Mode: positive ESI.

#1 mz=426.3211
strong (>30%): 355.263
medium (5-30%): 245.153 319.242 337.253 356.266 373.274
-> cholic acid, C24H40O5, [M+NH4]+, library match (level 2). SMILES C1CC(C(C)CCC(=O)O)C2(C)C(O)CC3C(C(O)CC4CC(O)CCC43C)C12. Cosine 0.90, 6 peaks. tR 335 s.
Peak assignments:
m/z 337.253 C24H33O+ (loss of H11NO4)
m/z 355.263 C24H35O2+ (loss of H9NO3)

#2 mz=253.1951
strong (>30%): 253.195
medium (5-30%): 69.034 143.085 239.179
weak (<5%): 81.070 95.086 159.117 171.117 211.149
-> The ion is C19H25+. tR 336 s.
Candidates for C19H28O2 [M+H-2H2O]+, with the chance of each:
COC1CCC2C3CCC4=CC(=O)CCC4C3CCC12C 0.13
Dehydroepiandrosterone, CC12CCC3C(CC=C4CC(O)CCC43C)C1CCC2=O 0.12
none of these 0.75
Peak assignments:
m/z 81.070 C6H9+
m/z 95.086 C7H11+
m/z 143.085 C11H11+
m/z 159.117 C12H15+ (loss of C7H10)
m/z 171.117 C13H15+ (loss of C6H10)
m/z 211.149 C16H19+ (loss of C3H6)
m/z 239.179 C18H23+ (loss of CH2)
m/z 253.195 C19H25+ precursor

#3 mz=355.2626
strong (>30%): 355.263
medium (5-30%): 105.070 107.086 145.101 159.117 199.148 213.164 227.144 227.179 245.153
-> The ion is C24H35O2+. tR 337 s.
Peak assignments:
m/z 105.070 C8H9+
m/z 107.086 C8H11+
m/z 145.101 C11H13+
m/z 159.117 C12H15+
m/z 199.148 C15H19+
m/z 213.164 C16H21+
m/z 227.144 C16H19O+
m/z 227.179 C17H23+
m/z 245.153 C16H21O2+
m/z 355.263 C24H35O2+ precursor

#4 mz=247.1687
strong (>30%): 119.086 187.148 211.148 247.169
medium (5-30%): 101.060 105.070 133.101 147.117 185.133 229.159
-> The ion is C16H23O2+. tR 339 s.
Peak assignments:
m/z 101.060 C5H9O2+
m/z 105.070 C8H9+
m/z 119.086 C9H11+
m/z 133.101 C10H13+
m/z 147.117 C11H15+
m/z 185.133 C14H17+ (loss of C2H6O2)
m/z 187.148 C14H19+ (loss of C2H4O2)
m/z 211.148 C16H19+ (loss of 2 H2O)
m/z 229.159 C16H21O+ (loss of H2O)
m/z 247.169 C16H23O2+ precursor

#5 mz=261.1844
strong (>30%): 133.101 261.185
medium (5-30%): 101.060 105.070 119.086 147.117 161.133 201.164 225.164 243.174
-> The ion is C17H25O2+. tR 340 s.
Peak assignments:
m/z 101.060 C5H9O2+
m/z 105.070 C8H9+
m/z 119.086 C9H11+
m/z 133.101 C10H13+
m/z 147.117 C11H15+
m/z 161.133 C12H17+
m/z 201.164 C15H21+ (loss of C2H4O2)
m/z 225.164 C17H21+ (loss of 2 H2O)
m/z 243.174 C17H23O+ (loss of H2O)
m/z 261.185 C17H25O2+ precursor

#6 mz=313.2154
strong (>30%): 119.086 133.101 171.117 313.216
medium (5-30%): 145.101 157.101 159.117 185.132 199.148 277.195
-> Tentative composition C21H29O2+. tR 340 s.
Peak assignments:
m/z 119.086 C9H11+
m/z 133.101 C10H13+
m/z 145.101 C11H13+
m/z 157.101 C12H13+
m/z 159.117 C12H15+
m/z 171.117 C13H15+
m/z 185.132 C14H17+
m/z 199.148 C15H19+
m/z 277.195 C21H25+ (loss of 2 H2O)
m/z 313.216 C21H29O2+ precursor

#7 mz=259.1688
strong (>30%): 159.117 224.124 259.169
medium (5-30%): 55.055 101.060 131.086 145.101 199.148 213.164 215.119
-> The ion is C17H23O2+. tR 340 s.
Peak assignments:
m/z 55.055 C4H7+
m/z 101.060 C5H9O2+
m/z 131.086 C10H11+
m/z 145.101 C11H13+
m/z 159.117 C12H15+
m/z 199.148 C15H19+ (loss of C2H4O2)
m/z 213.164 C16H21+ (loss of CH2O2)
m/z 259.169 C17H23O2+ precursor

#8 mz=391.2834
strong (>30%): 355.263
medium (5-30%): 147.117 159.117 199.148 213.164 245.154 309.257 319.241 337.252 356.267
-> The ion is C24H39O4+. tR 341 s.
Peak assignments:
m/z 147.117 C11H15+
m/z 159.117 C12H15+
m/z 199.148 C15H19+
m/z 213.164 C16H21+
m/z 245.154 C16H21O2+
m/z 309.257 C23H33+ (loss of CH6O4)
m/z 319.241 C24H31+ (loss of H8O4)
m/z 337.252 C24H33O+ (loss of 3 H2O)
m/z 355.263 C24H35O2+ (loss of 2 H2O)

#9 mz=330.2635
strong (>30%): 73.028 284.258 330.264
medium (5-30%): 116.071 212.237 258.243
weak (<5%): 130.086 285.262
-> The ion is C18H36NO4+. tR 345 s.
Peak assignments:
m/z 73.028 C3H5O2+
m/z 116.071 C5H10NO2+
m/z 130.086 C6H12NO2+
m/z 212.237 C14H30N+
m/z 258.243 C15H32NO2+ (loss of C3H4O2)
m/z 284.258 C17H34NO2+ (loss of CH2O2)
m/z 330.264 C18H36NO4+ precursor

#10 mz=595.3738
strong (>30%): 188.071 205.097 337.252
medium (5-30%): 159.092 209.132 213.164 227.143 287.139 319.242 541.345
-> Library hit: Trp-CA; C35H50N2O6; [M+H]+; CC(CCC(=O)NC(Cc1c[nH]c2ccccc12)C(=O)O)C1CCC2C3C(O)CC4CC(O)CCC4(C)C3CC(O)C12C. tR 348 s.
Peak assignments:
m/z 159.092 C10H11N2+ tryptophan immonium
m/z 188.071 C11H10NO2+ from *C(Cc1c[nH]c2ccccc12)C(=O)O
m/z 205.097 C11H13N2O2+ from *NC(Cc1c[nH]c2ccccc12)C(=O)O
m/z 209.132 C16H17+
m/z 213.164 C16H21+
m/z 227.143 C16H19O+
m/z 287.139 C16H19N2O3+ from *C(C)CCC(=O)NC(Cc1c[nH]c2ccccc12)C(=O)O
m/z 319.242 C24H31+
m/z 337.252 C24H33O+

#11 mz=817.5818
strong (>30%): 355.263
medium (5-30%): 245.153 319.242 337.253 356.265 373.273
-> The ion is C48H81O10+. tR 349 s.
Candidates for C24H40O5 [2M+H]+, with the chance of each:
cholic acid, CC(CCC(=O)O)C1CCC2C3C(O)CC4CC(O)CCC4(C)C3CC(O)C12C 0.30
none of these 0.70
Peak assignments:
m/z 245.153 C16H21O2+
m/z 319.242 C24H31+
m/z 337.253 C24H33O+
m/z 355.263 C24H35O2+
m/z 373.273 C24H37O3+

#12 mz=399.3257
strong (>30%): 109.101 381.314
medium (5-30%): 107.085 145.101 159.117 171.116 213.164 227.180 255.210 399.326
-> The ion is C27H43O2+. tR 350 s.
Peak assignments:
m/z 107.085 C8H11+
m/z 109.101 C8H13+
m/z 145.101 C11H13+
m/z 159.117 C12H15+
m/z 171.116 C13H15+
m/z 213.164 C16H21+
m/z 227.180 C17H23+
m/z 255.210 C19H27+
m/z 381.314 C27H41O+ (loss of H2O)
m/z 399.326 C27H43O2+ precursor

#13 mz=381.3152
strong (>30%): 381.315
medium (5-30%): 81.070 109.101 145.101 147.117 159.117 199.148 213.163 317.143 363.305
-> The ion is C27H41O+. Likely class: Steroids and steroid derivatives. tR 351 s.
Peak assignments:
m/z 81.070 C6H9+
m/z 109.101 C8H13+
m/z 145.101 C11H13+
m/z 147.117 C11H15+
m/z 159.117 C12H15+
m/z 199.148 C15H19+
m/z 213.163 C16H21+
m/z 363.305 C27H39+ (loss of H2O)
m/z 381.315 C27H41O+ precursor

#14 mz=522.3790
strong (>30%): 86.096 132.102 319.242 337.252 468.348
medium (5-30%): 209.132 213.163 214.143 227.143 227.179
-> [M+H]+ of C30H51NO6: Leucocholic acid, CC(C)CC(NC(=O)CCC(C)C1CCC2C3C(O)CC4CC(O)CCC4(C)C3CC(O)C12C)C(=O)O, or an isomer much like it. Likely class: Steroids and steroid derivatives. tR 352 s.
Candidates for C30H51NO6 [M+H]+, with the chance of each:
Leucocholic acid, CC(C)CC(NC(=O)CCC(C)C1CCC2C3C(O)CC4CC(O)CCC4(C)C3CC(O)C12C)C(=O)O 0.08
Ile-CA, CCC(C)C(NC(=O)CCC(C)C1CCC2C3C(O)CC4CC(O)CCC4(C)C3CC(O)C12C)C(=O)O 0.06
CC(CCC(=O)NCCCCCC(=O)O)C1CCC2C3C(O)CC4CC(O)CCC4(C)C3CC(O)C12C 0.06
CCC(C)C(NC(=O)CCC(C)C1CCC2C3CC(O)C4CC(O)CCC4(C)C3CC(O)C12C)C(=O)O 0.03
COC(=O)C(NC(=O)CCC(C)C1CCC2C3C(O)CC4CC(O)CCC4(C)C3CC(O)C12C)C(C)C 0.03
none of these 0.74
Peak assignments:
m/z 86.096 C5H12N+
m/z 132.102 C6H14NO2+
m/z 209.132 C16H17+
m/z 213.163 C16H21+
m/z 214.143 C11H20NO3+
m/z 227.143 C16H19O+
m/z 227.179 C17H23+
m/z 468.348 C30H46NO3+ (loss of 3 H2O)

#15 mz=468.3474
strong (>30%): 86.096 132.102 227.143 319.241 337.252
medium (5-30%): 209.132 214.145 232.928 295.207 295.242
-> The ion is C30H46NO3+. Likely class: Steroids and steroid derivatives. Possibly an in-source product of scan 14. tR 354 s.
Peak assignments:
m/z 86.096 C5H12N+
m/z 132.102 C6H14NO2+
m/z 209.132 C16H17+
m/z 214.145 C11H20NO3+
m/z 227.143 C16H19O+
m/z 295.242 C22H31+
m/z 319.241 C24H31+
m/z 337.252 C24H33O+

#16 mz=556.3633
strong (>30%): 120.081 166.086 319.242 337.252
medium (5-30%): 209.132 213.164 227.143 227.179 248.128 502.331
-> C33H49NO6, seen as [M+H]+. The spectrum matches Phe-CA, CC(CCC(=O)NC(Cc1ccccc1)C(=O)O)C1CCC2C3C(O)CC4CC(O)CCC4(C)C3CC(O)C12C (MSI level 2). tR 356 s.
Peak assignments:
m/z 120.081 C8H10N+ phenylalanine immonium
m/z 166.086 C9H12NO2+ from *NC(Cc1ccccc1)C(=O)O
m/z 209.132 C16H17+
m/z 213.164 C16H21+
m/z 227.143 C16H19O+
m/z 227.179 C17H23+
m/z 248.128 C14H18NO3+ from *C(C)CCC(=O)NC(Cc1ccccc1)C(=O)O
m/z 319.242 C24H31+
m/z 337.252 C24H33O+
m/z 502.331 C33H44NO3+ (loss of 3 H2O)

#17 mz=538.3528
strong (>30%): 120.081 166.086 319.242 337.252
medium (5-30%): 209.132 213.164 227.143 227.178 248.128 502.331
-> The ion is C33H48NO5+. Likely class: Steroids and steroid derivatives. tR 356 s.
Candidates, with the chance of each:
Phe-CA, CC(CCC(=O)NC(Cc1ccccc1)C(=O)O)C1CCC2C3C(O)CC4CC(O)CCC4(C)C3CC(O)C12C as [M+H-H2O]+ 0.30
7-oxophenylalaninolithocholic acid, CC(CCC(=O)NC(Cc1ccccc1)C(=O)O)C1CCC2C3C(=O)CC4CC(O)CCC4(C)C3CCC12C as [M+H]+ 0.07
CC(CCC(=O)NC(Cc1ccccc1)C(=O)O)C1CCC2=C3CCC4CC(O)CCC4(C)C3CC(O)C21C as [M+H]+ (in silico) 0.04
none of these 0.59
Peak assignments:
m/z 120.081 C8H10N+
m/z 166.086 C9H12NO2+
m/z 209.132 C16H17+
m/z 213.164 C16H21+
m/z 227.143 C16H19O+
m/z 227.178 C17H23+
m/z 248.128 C14H18NO3+
m/z 319.242 C24H31+
m/z 337.252 C24H33O+
m/z 502.331 C33H44NO3+ (loss of 2 H2O)

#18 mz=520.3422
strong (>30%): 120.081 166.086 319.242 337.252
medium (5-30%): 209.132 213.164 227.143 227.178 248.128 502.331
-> The ion is C33H46NO4+. tR 357 s.
Peak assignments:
m/z 120.081 C8H10N+
m/z 166.086 C9H12NO2+
m/z 209.132 C16H17+
m/z 213.164 C16H21+
m/z 227.143 C16H19O+
m/z 227.178 C17H23+
m/z 248.128 C14H18NO3+
m/z 319.242 C24H31+
m/z 337.252 C24H33O+
m/z 502.331 C33H44NO3+ (loss of H2O)

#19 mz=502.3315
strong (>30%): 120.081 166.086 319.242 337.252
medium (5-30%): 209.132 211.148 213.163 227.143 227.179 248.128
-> Level 3: related to the [M+H-2H2O]+ ion of Phe-DCA, CC(CCC(=O)NC(Cc1ccccc1)C(=O)O)C1CCC2C3CCC4CC(O)CCC4(C)C3CC(O)C12C, with -H2 (-2.0157 Da). That gives C33H44NO3+. The scaffold is a hypothesis. tR 357 s.
Peak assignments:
m/z 120.081 C8H10N+
m/z 166.086 C9H12NO2+
m/z 209.132 C16H17+
m/z 211.148 C16H19+
m/z 213.163 C16H21+
m/z 227.143 C16H19O+
m/z 227.179 C17H23+
m/z 248.128 C14H18NO3+
m/z 319.242 C24H31+
m/z 337.252 C24H33O+

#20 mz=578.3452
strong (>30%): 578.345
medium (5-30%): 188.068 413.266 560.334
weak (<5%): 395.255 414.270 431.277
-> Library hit: Phe-CA; C33H49NO6; [M+Na]+; CC(CCC(=O)NC(Cc1ccccc1)C(=O)O)C1CCC2C3C(O)CC4CC(O)CCC4(C)C3CC(O)C12C. Isomers are not excluded. tR 357 s.
Peak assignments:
m/z 188.068 C9H11NNaO2+
m/z 395.255 C24H36NaO3+
m/z 413.266 C24H38NaO4+
m/z 431.277 C24H40NaO5+
m/z 560.334 C33H47NNaO5+ (loss of H2O)
m/z 578.345 C33H49NNaO6+ precursor

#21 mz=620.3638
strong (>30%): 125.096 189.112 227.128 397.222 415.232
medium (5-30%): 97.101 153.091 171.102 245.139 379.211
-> Tentative composition C30H54NO12+. tR 360 s.
Peak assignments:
m/z 97.101 C7H13+
m/z 125.096 C8H13O+
m/z 153.091 C9H13O2+
m/z 171.102 C9H15O3+
m/z 189.112 C9H17O4+
m/z 227.128 C12H19O4+
m/z 245.139 C12H21O5+
m/z 397.222 C21H33O7+
m/z 415.232 C21H35O8+

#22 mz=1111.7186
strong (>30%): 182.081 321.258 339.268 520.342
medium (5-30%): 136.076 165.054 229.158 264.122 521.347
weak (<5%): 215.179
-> Tentative composition C66H99N2O12+. tR 360 s.
Peak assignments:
m/z 136.076 C8H10NO+
m/z 165.054 C9H9O3+
m/z 182.081 C9H12NO3+
m/z 215.179 C16H23+
m/z 264.122 C14H18NO4+
m/z 321.258 C24H33+
m/z 339.268 C24H35O+

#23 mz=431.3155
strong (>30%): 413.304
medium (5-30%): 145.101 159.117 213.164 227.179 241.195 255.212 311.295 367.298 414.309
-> The ion is C27H43O4+. tR 361 s.
Peak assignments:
m/z 145.101 C11H13+
m/z 159.117 C12H15+
m/z 213.164 C16H21+
m/z 227.179 C17H23+
m/z 241.195 C18H25+
m/z 255.212 C19H27+
m/z 311.295 C20H39O2+
m/z 367.298 C26H39O+ (loss of CH2O2 + H2O)
m/z 413.304 C27H41O3+ (loss of H2O)

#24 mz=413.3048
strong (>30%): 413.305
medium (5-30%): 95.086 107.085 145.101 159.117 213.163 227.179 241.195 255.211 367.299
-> The ion is C27H41O3+. tR 361 s.
Peak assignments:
m/z 95.086 C7H11+
m/z 107.085 C8H11+
m/z 145.101 C11H13+
m/z 159.117 C12H15+
m/z 213.163 C16H21+
m/z 227.179 C17H23+
m/z 241.195 C18H25+
m/z 255.211 C19H27+
m/z 367.299 C26H39O+ (loss of CH2O2)
m/z 413.305 C27H41O3+ precursor

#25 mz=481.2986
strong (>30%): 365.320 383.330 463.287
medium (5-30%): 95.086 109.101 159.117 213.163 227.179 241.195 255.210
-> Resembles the [M+H-2H2O]+ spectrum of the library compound (CC(CCCC(C)(O)COS(=O)(=O)O)C1CCC2C3C(O)CC4CC(O)CCC4(C)C3CC(O)C12C, m/z 497.2931); the precursor differs by -O. Ion formula C27H45O5S+. The link is tentative. tR 375 s.
Peak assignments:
m/z 109.101 C8H13+
m/z 159.117 C12H15+
m/z 213.163 C16H21+
m/z 227.179 C17H23+
m/z 241.195 C18H25+
m/z 383.330 C27H43O+ (loss of H2O4S)
m/z 463.287 C27H43O4S+ (loss of H2O)

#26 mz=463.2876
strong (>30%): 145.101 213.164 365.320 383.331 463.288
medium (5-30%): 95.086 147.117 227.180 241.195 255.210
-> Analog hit: CARP toxin | CC(CCCC(CO)COS(=O)(=O)O)C1CCC2C3C(O)CC4CC(O)CCC4(C)C3CC(O)C12C | [M+H-2H2O]+ | delta -34.0055 | -H2O2. Ion formula C27H43O4S+. The formula is firmer than the structure. Possibly an in-source product of scan 25. tR 376 s.
Peak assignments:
m/z 95.086 C7H11+
m/z 145.101 C11H13+
m/z 147.117 C11H15+
m/z 213.164 C16H21+
m/z 227.180 C17H23+
m/z 241.195 C18H25+
m/z 255.210 C19H27+
m/z 365.320 C27H41+ (loss of H2O4S)
m/z 383.331 C27H43O+ (loss of SO3)
m/z 463.288 C27H43O4S+ precursor

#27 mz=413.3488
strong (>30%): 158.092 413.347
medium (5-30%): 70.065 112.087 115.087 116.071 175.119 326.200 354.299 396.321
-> Formula C22H44N4O3, ion [M+H]+. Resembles C16:0 N-Acyl Arginine (C(C)CCCCCCCCCCCCCC(=O)NC(CCCN=C(N)N)C(=O)O) but not peak for peak; possibly an isomer. Branching and double-bond position are not determined by this spectrum. tR 376 s.
Peak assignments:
m/z 70.065 C4H8N+
m/z 112.087 C5H10N3+
m/z 115.087 C5H11N2O+
m/z 116.071 C5H10NO2+
m/z 158.092 C6H12N3O2+
m/z 175.119 C6H15N4O2+
m/z 396.321 C22H42N3O3+ (loss of NH3)
m/z 413.347 C22H45N4O3+ precursor

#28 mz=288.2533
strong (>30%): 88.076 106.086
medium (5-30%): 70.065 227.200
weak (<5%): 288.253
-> [M+H]+, C16H33NO3, CCCCCCCCCCCC(=O)N(CCO)CCO, Lauryl diethanolamide [level 2] Chain, branch and double-bond positions are not determined. tR 377 s.
Peak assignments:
m/z 70.065 C4H8N+
m/z 88.076 C4H10NO+
m/z 106.086 C4H12NO2+
m/z 227.200 C14H27O2+ (loss of C2H7NO)
m/z 288.253 C16H34NO3+ precursor

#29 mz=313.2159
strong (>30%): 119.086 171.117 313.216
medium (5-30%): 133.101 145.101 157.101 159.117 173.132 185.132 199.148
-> Tentative composition C21H29O2+. tR 384 s.
Peak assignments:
m/z 119.086 C9H11+
m/z 133.101 C10H13+
m/z 145.101 C11H13+
m/z 157.101 C12H13+
m/z 159.117 C12H15+
m/z 171.117 C13H15+
m/z 173.132 C13H17+
m/z 185.132 C14H17+
m/z 199.148 C15H19+
m/z 313.216 C21H29O2+ precursor

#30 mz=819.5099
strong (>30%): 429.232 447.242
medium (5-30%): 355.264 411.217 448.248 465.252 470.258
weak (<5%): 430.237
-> Unassigned. tR 385 s.

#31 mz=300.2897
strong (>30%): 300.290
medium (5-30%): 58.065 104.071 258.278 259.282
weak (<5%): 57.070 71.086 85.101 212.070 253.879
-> The ion is C18H38NO2+. tR 390 s.
Peak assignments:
m/z 57.070 C4H9+
m/z 58.065 C3H8N+
m/z 71.086 C5H11+
m/z 85.101 C6H13+
m/z 104.071 C4H10NO2+
m/z 258.278 C16H36NO+ (loss of C2H2O)
m/z 300.290 C18H38NO2+ precursor

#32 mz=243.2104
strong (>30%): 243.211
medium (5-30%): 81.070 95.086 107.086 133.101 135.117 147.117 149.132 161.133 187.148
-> The ion is C18H27+. tR 398 s.
Peak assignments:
m/z 81.070 C6H9+
m/z 95.086 C7H11+
m/z 107.086 C8H11+
m/z 133.101 C10H13+
m/z 135.117 C10H15+
m/z 147.117 C11H15+ (loss of C7H12)
m/z 149.132 C11H17+ (loss of C7H10)
m/z 161.133 C12H17+ (loss of C6H10)
m/z 187.148 C14H19+ (loss of C4H8)
m/z 243.211 C18H27+ precursor

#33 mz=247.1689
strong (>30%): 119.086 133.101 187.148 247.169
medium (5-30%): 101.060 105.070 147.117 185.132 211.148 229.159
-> The ion is C16H23O2+. tR 398 s.
Peak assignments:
m/z 101.060 C5H9O2+
m/z 105.070 C8H9+
m/z 119.086 C9H11+
m/z 133.101 C10H13+
m/z 147.117 C11H15+
m/z 185.132 C14H17+ (loss of C2H6O2)
m/z 187.148 C14H19+ (loss of C2H4O2)
m/z 211.148 C16H19+ (loss of 2 H2O)
m/z 229.159 C16H21O+ (loss of H2O)
m/z 247.169 C16H23O2+ precursor

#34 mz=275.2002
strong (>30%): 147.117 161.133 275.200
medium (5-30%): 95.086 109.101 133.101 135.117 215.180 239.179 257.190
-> The ion is C18H27O2+. tR 398 s.
Peak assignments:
m/z 95.086 C7H11+
m/z 109.101 C8H13+
m/z 133.101 C10H13+
m/z 135.117 C10H15+
m/z 147.117 C11H15+
m/z 161.133 C12H17+
m/z 215.180 C16H23+ (loss of C2H4O2)
m/z 239.179 C18H23+ (loss of 2 H2O)
m/z 257.190 C18H25O+ (loss of H2O)
m/z 275.200 C18H27O2+ precursor

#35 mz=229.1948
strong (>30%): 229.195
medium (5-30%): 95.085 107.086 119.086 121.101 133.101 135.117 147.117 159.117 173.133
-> The ion is C17H25+. tR 398 s.
Peak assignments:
m/z 95.085 C7H11+
m/z 107.086 C8H11+
m/z 119.086 C9H11+
m/z 121.101 C9H13+
m/z 133.101 C10H13+ (loss of C7H12)
m/z 135.117 C10H15+ (loss of C7H10)
m/z 147.117 C11H15+ (loss of C6H10)
m/z 159.117 C12H15+ (loss of C5H10)
m/z 173.133 C13H17+ (loss of C4H8)
m/z 229.195 C17H25+ precursor

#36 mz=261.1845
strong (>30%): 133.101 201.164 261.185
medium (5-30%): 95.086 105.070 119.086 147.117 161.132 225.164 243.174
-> The ion is C17H25O2+. tR 398 s.
Peak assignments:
m/z 95.086 C7H11+
m/z 105.070 C8H9+
m/z 119.086 C9H11+
m/z 133.101 C10H13+
m/z 147.117 C11H15+
m/z 161.132 C12H17+
m/z 201.164 C15H21+ (loss of C2H4O2)
m/z 225.164 C17H21+ (loss of 2 H2O)
m/z 243.174 C17H23O+ (loss of H2O)
m/z 261.185 C17H25O2+ precursor

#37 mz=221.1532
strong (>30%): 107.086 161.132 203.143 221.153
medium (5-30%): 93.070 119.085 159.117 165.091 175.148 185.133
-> The ion is C14H21O2+. tR 399 s.
Peak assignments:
m/z 93.070 C7H9+
m/z 107.086 C8H11+
m/z 119.085 C9H11+
m/z 159.117 C12H15+ (loss of C2H6O2)
m/z 161.132 C12H17+ (loss of C2H4O2)
m/z 165.091 C10H13O2+ (loss of C4H8)
m/z 175.148 C13H19+ (loss of CH2O2)
m/z 185.133 C14H17+ (loss of 2 H2O)
m/z 203.143 C14H19O+ (loss of H2O)
m/z 221.153 C14H21O2+ precursor

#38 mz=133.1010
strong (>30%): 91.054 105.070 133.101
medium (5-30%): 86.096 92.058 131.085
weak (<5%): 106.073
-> Precursor ion composition C10H13+; no structure assigned. May be an in-source fragment of scan 33. tR 400 s.
Peak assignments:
m/z 91.054 C7H7+ (loss of C3H6)
m/z 105.070 C8H9+ (loss of C2H4)
m/z 133.101 C10H13+ precursor

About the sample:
Organism listed for the study: Mammalia
MS platform: Q Exactive
Extract: 50% methanol
Method: LC-MS/MS, Q Exactive, DDA
Material: in vitro digested food
Title: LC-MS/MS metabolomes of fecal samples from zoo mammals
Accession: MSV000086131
